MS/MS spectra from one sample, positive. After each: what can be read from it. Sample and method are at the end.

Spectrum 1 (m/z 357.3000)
strong (>30%): 79.0536 [C6H7+] 81.0694 [C6H9+] 83.0849 [C6H11+] 91.0532 95.0840 [C7H11+] 107.0838 [C8H11+] 121.1011 [C9H13+] 135.1162 [C10H15+] 265.2516 [C18H33O+] 339.2927
medium (5-30%): 93.0695 [C7H9+] 97.1021 [C7H13+] 110.1065 139.1104 [C9H15O+] 163.1496 247.2408 [C18H31+] 340.2899 357.2984 [C21H41O4+ (precursor)]
Result: [M+H]+ of C21H40O4. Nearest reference: MG 18:1; the fit is partial. The chain is known only by its carbons and double bonds. Retention time: 3.8 min.

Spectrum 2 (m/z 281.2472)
strong (>30%): 79.0539 [C6H7+] 81.0695 [C6H9+] 83.0865 [C6H11+] 91.0536 [C7H7+] 95.0856 [C7H11+] 97.1004 [C7H13+]
medium (5-30%): 85.9755 86.0565 97.0669 105.0683 [C8H9+] 107.0843 [C8H11+] 109.1039 135.1175 [C10H15+] 147.1141 149.1334 189.1713 247.2425 263.2368 [C18H31O+]
Result: Composition C18H33O2+; not identified further. Estimated probability 1.00. Retention time: 4.0 min.

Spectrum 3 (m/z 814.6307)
strong (>30%): 184.0731
medium (5-30%): 86.0960 [C5H12N+] 124.9992 185.0760
Result: Fragments are those of a phosphatidylcholine. Mass fits PC 38:2, C46H88NO8P, as [M+H]+. Sum composition; the individual chains are not resolved. Retention time: 4.0 min.

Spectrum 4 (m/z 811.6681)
strong (>30%): 184.0727
medium (5-30%): 86.0956 [C5H12N+] 124.9992 185.0759
Result: sphingomyelin; SM 42:3;O2; C47H91N2O6P; [M+H]+. Retention time: 4.1 min.

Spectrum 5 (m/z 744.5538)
strong (>30%): 184.0729
medium (5-30%): 81.0699 [C6H9+] 86.0960 [C5H12N+] 95.0854 [C7H11+] 124.9994 185.0757 603.5345 [C39H71O4+] 604.5402
Result: Composition C41H79NO8P+; not identified further. Estimated probability 0.99. Retention time: 4.2 min.

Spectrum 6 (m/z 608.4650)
strong (>30%): 86.0958 [C5H12N+] 124.9985 184.0730
medium (5-30%): 104.1062 [C5H14NO+] 185.0771 608.4672 [C32H67NO7P+ (precursor)]
Result: LPC 24:0, C32H66NO7P, [M+H]+; lysophosphatidylcholine by its class-specific fragments. The spectrum gives chain length, not branching or attachment site. Retention time: 4.5 min.

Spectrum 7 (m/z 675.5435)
strong (>30%): 184.0731
medium (5-30%): 86.0959 [C5H12N+] 124.9992 185.0766
Result: SM 32:1;O2, C37H75N2O6P, [M+H]+; sphingomyelin by its class-specific fragments. Retention time: 4.7 min.

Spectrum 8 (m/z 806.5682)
strong (>30%): 184.0730
medium (5-30%): 86.0961 [C5H12N+] 124.9990 185.0759
Result: phosphatidylcholine; PC 38:6; C46H80NO8P; [M+H]+. Retention time: 4.8 min.

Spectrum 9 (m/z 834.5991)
strong (>30%): 184.0730
medium (5-30%): 86.0958 [C5H12N+] 124.9992 185.0768
Result: [M+H]+ of PC 40:6, C48H84NO8P. Estimated probability 0.98. Retention time: 4.9 min.

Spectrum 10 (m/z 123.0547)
strong (>30%): 80.0495 [C5H6N+] 123.0545 [C6H7N2O+ (precursor)]
medium (5-30%): 78.0339 [C5H4N+] 96.0431 [C5H6NO+] 106.0311
Result: Best structure, with high confidence: Nicotinamide, NC(=O)c1cccnc1 (C6H6N2O, [M+H]+). Likely class: Pyridines and derivatives. Estimated probability 0.90. Retention time: 4.9 min.
Chance of each structure for C6H6N2O [M+H]+: Nicotinamide, NC(=O)c1cccnc1, p=90%; not listed, p=10%

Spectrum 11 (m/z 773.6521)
strong (>30%): 184.0729
medium (5-30%): 86.0958 [C5H12N+] 124.9992 185.0767
Result: [M+H]+ of SM 39:1;O2, C44H89N2O6P (rule-based lipid annotation). Retention time: 5.1 min.

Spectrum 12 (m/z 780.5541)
strong (>30%): 184.0727
medium (5-30%): 86.0957 [C5H12N+] 124.9992 185.0758
Result: Level 3: PC 36:5 | C44H78NO8P | [M+H]+. Retention time: 5.2 min.

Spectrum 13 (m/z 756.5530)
strong (>30%): 184.0727
medium (5-30%): 86.0958 [C5H12N+] 124.9990 185.0757
Result: Lipid: PC 34:3 (C42H78NO8P, [M+H]+). Retention time: 5.2 min.

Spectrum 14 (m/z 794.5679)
strong (>30%): 184.0724 653.5499 [C43H73O4+]
medium (5-30%): 79.0535 [C6H7+] 81.0694 [C6H9+] 86.0955 [C5H12N+] 91.0533 [C7H7+] 93.0690 [C7H9+] 95.0845 [C7H11+] 105.0694 [C8H9+] 119.0850 [C9H11+] 124.9990 185.0756 310.3109 [C20H40NO+] 654.5551 [C39H77NO4P+] 655.5571 794.5714 [C45H81NO8P+ (precursor)]
weak (<5%): 85.1005 [C6H13+] 651.5322
Result: Composition C45H81NO8P+; not identified further. Likely class: Glycerophospholipids. Estimated probability 0.99. Retention time: 5.3 min.

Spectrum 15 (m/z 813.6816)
strong (>30%): 184.0724
medium (5-30%): 86.0956 [C5H12N+] 124.9988 185.0756
Result: sphingomyelin; SM 42:2;O2; C47H93N2O6P; [M+H]+. Retention time: 5.3 min.

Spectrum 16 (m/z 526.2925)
strong (>30%): 79.0538 [C6H7+] 81.0703 [C6H9+] 91.0525 [C7H7+] 184.0728 385.2758
medium (5-30%): 86.0957 [C5H12N+] 93.0688 [C7H9+] 104.1085 105.0418 105.0713 107.0848 [C8H11+] 124.9967 131.0843 [C10H11+] 133.1017 [C10H13+] 135.0842 174.1393 386.2778 387.2890 [C25H39O3+]
Result: Composition C27H45NO7P+; not identified further. Estimated probability 0.99. Retention time: 5.3 min.

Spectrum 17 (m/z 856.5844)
strong (>30%): 184.0726
medium (5-30%): 86.0957 [C5H12N+] 124.9995
Result: Lipid: PC 42:9 (C50H82NO8P, [M+H]+). Retention time: 5.5 min.

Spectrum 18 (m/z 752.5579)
strong (>30%): 184.0727
medium (5-30%): 86.0958 [C5H12N+] 124.9991
Result: Composition C43H79NO7P+; not identified further. Estimated probability 0.99. Retention time: 5.5 min.

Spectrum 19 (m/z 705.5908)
strong (>30%): 184.0733
medium (5-30%): 86.0958 [C5H12N+] 124.9995 185.0762
Result: [M+H]+ of SM 34:0;O2, C39H81N2O6P (rule-based lipid annotation). Retention time: 5.5 min.

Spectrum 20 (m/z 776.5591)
strong (>30%): 184.0733
medium (5-30%): 86.0961 [C5H12N+] 124.9995
Result: Composition C45H79NO7P+; not identified further. Estimated probability 0.98. Retention time: 5.5 min.

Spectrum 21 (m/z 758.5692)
strong (>30%): 184.0730
medium (5-30%): 86.0959 [C5H12N+] 124.9991 185.0758
Result: Fragments are those of a phosphatidylcholine. Mass fits PC 34:2, C42H80NO8P, as [M+H]+. Sum composition; the individual chains are not resolved. Retention time: 5.5 min.

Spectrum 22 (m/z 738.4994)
strong (>30%): 86.0956 [C5H12N+] 184.0715 597.4868 [C39H65O4+]
medium (5-30%): 79.0534 [C6H7+] 81.0678 83.0853 [C6H11+] 91.0536 [C7H7+] 95.0830 105.0690 [C8H9+] 109.0989 119.0858 [C9H11+] 124.9975 131.0816 185.0750 186.0783 598.5031 599.5009 [C39H67O4+] 600.5121
Result: Composition C41H73NO8P+; not identified further. Likely class: Glycerophospholipids. Estimated probability 0.98. Retention time: 5.6 min.

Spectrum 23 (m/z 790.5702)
strong (>30%): 184.0730
medium (5-30%): 86.0958 [C5H12N+] 124.9990 185.0758
Result: ether phosphatidylcholine; PC O-38:7; C46H80NO7P; [M+H]+. Retention time: 5.6 min.

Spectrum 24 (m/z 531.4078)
strong (>30%): 77.0048 [C2H5OS+] 104.9997 [C3H5O2S+]
medium (5-30%): 79.0016 [CH3O4+] 86.9903 [C3H3OS+] 93.0702 [C7H9+] 106.0048 159.0085 273.1801 345.2259 531.4087 [C30H59O5S+ (precursor)]
weak (<5%): 85.1020 [C6H13+] 123.0111 [C3H7O3S+] 189.0406 295.1868
Result: Ion C30H59O5S+, likely [M+H]+ of C30H58O5S; structure open. Likely class: Carboxylic acids and derivatives. Estimated probability 0.90. Retention time: 5.6 min.
Chance of each structure for C30H58O5S [M+H]+: Didodecyl 3,3'-sulphinylbispropionate, CCCCCCCCCCCCOC(=O)CC[S+]([O-])CCC(=O)OCCCCCCCCCCCC, p=30%; CCCCCCCCCCCCOC(=O)CCSCCC(=O)OCCCCCCC(O)CCCCC, p=4%; CCCCCCCCCCCCOC(=O)CCSCC(O)C(=O)OCCCCCCCCCCCC, p=3%; CCCCCCCCCCCCOC(=O)CCSCCC(=O)OCCCCCCCCCCCCO (in silico), p=3%; not listed, p=60%

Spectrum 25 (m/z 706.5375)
strong (>30%): 184.0723
medium (5-30%): 86.0959 [C5H12N+] 124.9990 185.0765
Result: [M+H]+ of PC 30:0, C38H76NO8P (rule-based lipid annotation). Retention time: 5.6 min.

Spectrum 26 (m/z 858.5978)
strong (>30%): 184.0726
medium (5-30%): 86.0956 [C5H12N+] 124.9993 185.0750
weak (<5%): 858.5983 [C50H85NO8P+ (precursor)]
Result: Lipid: PC 42:8 (C50H84NO8P, [M+H]+). Retention time: 5.7 min.

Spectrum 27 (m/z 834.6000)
strong (>30%): 184.0724
medium (5-30%): 86.0960 [C5H12N+] 124.9991 185.0753
Result: Level 3: PC 40:6 | C48H84NO8P | [M+H]+. Retention time: 5.7 min.

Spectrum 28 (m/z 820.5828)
strong (>30%): 184.0730
medium (5-30%): 86.0960 [C5H12N+] 124.9990 185.0757
Result: Composition C47H83NO8P+; not identified further. Estimated probability 0.99. Retention time: 5.7 min.

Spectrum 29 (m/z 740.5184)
strong (>30%): 184.0718
medium (5-30%): 79.0538 [C6H7+] 81.0691 [C6H9+] 86.0965 [C5H12N+] 91.0518 93.0669 95.0839 [C7H11+] 105.0690 [C8H9+] 107.0849 [C8H11+] 109.0990 121.0986 124.9983 133.1000 [C10H13+] 306.2743 599.5071 600.5087 [C35H71NO4P+] 603.5341 [C39H71O4+] 604.5331
Result: Composition C41H75NO8P+; not identified further. Likely class: Glycerophospholipids. Estimated probability 1.00. Retention time: 5.8 min.

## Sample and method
Sample origin: Mus musculus
Mass spectrometer: maXis
Material: heart tissue
Health: uninfected control
Title: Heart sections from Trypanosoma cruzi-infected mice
